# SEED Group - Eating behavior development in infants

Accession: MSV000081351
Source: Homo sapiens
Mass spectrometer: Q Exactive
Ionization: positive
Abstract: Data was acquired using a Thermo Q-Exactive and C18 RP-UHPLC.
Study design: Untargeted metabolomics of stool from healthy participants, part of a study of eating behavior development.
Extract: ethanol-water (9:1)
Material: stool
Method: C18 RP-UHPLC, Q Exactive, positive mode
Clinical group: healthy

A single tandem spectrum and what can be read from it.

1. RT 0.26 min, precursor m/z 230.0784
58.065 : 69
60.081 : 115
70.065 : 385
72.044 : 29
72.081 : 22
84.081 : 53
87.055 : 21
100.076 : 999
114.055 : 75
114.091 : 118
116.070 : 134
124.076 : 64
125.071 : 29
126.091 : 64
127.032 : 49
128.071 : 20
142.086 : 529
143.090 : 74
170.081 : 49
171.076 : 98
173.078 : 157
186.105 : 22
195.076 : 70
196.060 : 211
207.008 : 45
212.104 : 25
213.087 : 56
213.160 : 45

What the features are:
1 (230.0784): The ion is C11H13NNaO3+. This ion alone may not settle the call.
Peak assignments: 170.081 C8H12NO3+; 142.086 C7H12NO2+; 126.091 C7H12NO+; 124.076 C7H10NO+; 116.070 C5H10NO2+; 114.055 C5H8NO2+; 100.076 C5H10NO+; 84.081 C5H10N+; 70.065 C4H8N+; 60.081 C3H10N+; 58.065 C3H8N+
